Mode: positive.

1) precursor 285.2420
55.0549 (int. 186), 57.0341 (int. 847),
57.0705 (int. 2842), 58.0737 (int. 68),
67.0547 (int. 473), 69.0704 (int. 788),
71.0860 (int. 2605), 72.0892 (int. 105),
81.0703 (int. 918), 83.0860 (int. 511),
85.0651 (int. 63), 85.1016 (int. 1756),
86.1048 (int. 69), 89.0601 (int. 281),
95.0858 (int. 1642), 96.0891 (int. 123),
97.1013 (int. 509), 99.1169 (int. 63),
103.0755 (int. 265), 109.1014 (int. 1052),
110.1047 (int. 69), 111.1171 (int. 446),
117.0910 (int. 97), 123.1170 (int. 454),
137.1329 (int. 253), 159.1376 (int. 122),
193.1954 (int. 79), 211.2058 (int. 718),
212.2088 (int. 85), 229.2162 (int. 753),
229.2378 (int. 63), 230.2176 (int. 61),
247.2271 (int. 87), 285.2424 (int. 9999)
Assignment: The ion is C17H33O3+. tR 1341 s.
Annotated peaks: 55.0549 C4H7+ | 57.0341 C3H5O+ | 57.0705 C4H9+ | 67.0547 C5H7+ | 69.0704 C5H9+ | 71.0860 C5H11+ | 81.0703 C6H9+ | 83.0860 C6H11+ | 85.1016 C6H13+ | 95.0858 C7H11+ | 97.1013 C7H13+ | 103.0755 C5H11O2+ | 109.1014 C8H13+ | 111.1171 C8H15+ | 123.1170 C9H15+ | 137.1329 C10H17+ | 159.1376 C9H19O2+ | 211.2058 C14H27O+ (loss of C3H6O2) | 229.2162 C14H29O2+ (loss of C3H4O) | 285.2424 C17H33O3+ (precursor)

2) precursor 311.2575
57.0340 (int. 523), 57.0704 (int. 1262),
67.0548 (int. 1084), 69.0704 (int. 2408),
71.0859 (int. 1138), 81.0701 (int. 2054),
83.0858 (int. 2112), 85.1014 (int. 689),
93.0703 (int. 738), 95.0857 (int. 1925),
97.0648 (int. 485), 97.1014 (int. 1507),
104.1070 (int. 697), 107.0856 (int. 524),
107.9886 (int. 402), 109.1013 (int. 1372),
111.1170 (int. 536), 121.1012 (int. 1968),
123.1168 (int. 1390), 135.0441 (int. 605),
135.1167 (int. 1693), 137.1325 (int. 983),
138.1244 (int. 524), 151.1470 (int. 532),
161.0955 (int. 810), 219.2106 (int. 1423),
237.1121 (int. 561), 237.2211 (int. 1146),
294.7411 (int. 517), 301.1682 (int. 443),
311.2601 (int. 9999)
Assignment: The ion is C19H35O3+. Likely class: Glycerolipids. tR 1358 s.
Annotated peaks: 57.0340 C3H5O+ | 57.0704 C4H9+ | 67.0548 C5H7+ | 69.0704 C5H9+ | 71.0859 C5H11+ | 81.0701 C6H9+ | 83.0858 C6H11+ | 85.1014 C6H13+ | 93.0703 C7H9+ | 95.0857 C7H11+ | 97.0648 C6H9O+ | 97.1014 C7H13+ | 107.0856 C8H11+ | 109.1013 C8H13+ | 111.1170 C8H15+ | 121.1012 C9H13+ | 123.1168 C9H15+ | 135.1167 C10H15+ | 137.1325 C10H17+ | 161.0955 C11H13O+ | 219.2106 C16H27+ (loss of C3H8O3) | 237.2211 C16H29O+ (loss of C3H6O2) | 311.2601 C19H35O3+ (precursor)

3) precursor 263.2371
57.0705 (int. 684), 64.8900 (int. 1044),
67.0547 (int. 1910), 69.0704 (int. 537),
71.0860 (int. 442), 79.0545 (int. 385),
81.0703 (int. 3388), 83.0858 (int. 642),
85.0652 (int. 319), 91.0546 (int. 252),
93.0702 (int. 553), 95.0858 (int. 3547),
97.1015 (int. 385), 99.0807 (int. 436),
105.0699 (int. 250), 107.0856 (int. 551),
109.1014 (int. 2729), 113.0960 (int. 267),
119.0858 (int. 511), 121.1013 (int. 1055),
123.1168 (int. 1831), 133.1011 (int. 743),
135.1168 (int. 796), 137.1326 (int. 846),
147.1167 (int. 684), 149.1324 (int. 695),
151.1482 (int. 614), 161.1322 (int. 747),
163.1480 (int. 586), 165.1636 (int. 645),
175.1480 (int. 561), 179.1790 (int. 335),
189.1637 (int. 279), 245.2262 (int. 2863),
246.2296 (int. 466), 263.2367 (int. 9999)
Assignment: The ion is C18H31O+. Likely class: Fatty Acyls. tR 1361 s.
Annotated peaks: 57.0705 C4H9+ | 67.0547 C5H7+ | 69.0704 C5H9+ | 71.0860 C5H11+ | 79.0545 C6H7+ | 81.0703 C6H9+ | 83.0858 C6H11+ | 85.0652 C5H9O+ | 91.0546 C7H7+ | 93.0702 C7H9+ | 95.0858 C7H11+ | 97.1015 C7H13+ | 99.0807 C6H11O+ | 105.0699 C8H9+ | 107.0856 C8H11+ | 109.1014 C8H13+ | 113.0960 C7H13O+ | 119.0858 C9H11+ | 121.1013 C9H13+ | 123.1168 C9H15+ | 133.1011 C10H13+ | 135.1168 C10H15+ | 137.1326 C10H17+ | 147.1167 C11H15+ | 149.1324 C11H17+ | 151.1482 C11H19+ | 161.1322 C12H17+ | 163.1480 C12H19+ | 165.1636 C12H21+ (loss of C6H10O) | 175.1480 C13H19+ (loss of C5H12O) | 179.1790 C13H23+ (loss of C5H8O) | 189.1637 C14H21+ (loss of C4H10O) | 245.2262 C18H29+ (loss of H2O) | 263.2367 C18H31O+ (precursor)

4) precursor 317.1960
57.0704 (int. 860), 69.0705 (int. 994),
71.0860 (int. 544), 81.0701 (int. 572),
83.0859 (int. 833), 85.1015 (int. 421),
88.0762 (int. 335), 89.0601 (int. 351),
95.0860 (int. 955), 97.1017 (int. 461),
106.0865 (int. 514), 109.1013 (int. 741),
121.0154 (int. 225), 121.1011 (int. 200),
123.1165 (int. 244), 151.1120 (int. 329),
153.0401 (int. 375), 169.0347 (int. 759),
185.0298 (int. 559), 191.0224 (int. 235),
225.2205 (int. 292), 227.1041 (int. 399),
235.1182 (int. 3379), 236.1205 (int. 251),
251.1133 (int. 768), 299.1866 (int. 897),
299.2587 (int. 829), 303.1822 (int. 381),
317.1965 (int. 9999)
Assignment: Level 4: C16H29O6+. tR 1362 s.
Annotated peaks: 57.0704 C4H9+ | 69.0705 C5H9+ | 71.0860 C5H11+ | 81.0701 C6H9+ | 83.0859 C6H11+ | 85.1015 C6H13+ | 89.0601 C4H9O2+ | 95.0860 C7H11+ | 97.1017 C7H13+ | 109.1013 C8H13+ | 121.1011 C9H13+ | 123.1165 C9H15+ | 151.1120 C10H15O+ | 153.0401 C4H9O6+ | 235.1182 C10H19O6+ (loss of C6H10) | 299.1866 C16H27O5+ (loss of H2O) | 317.1965 C16H29O6+ (precursor)

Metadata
Species: Pavona decussata
MS platform: ThermoTM Q-ExactiveTM mass spectrometer
Preparation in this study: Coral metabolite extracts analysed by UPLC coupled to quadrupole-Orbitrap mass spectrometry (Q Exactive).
Sample metadata: material: coral
Study: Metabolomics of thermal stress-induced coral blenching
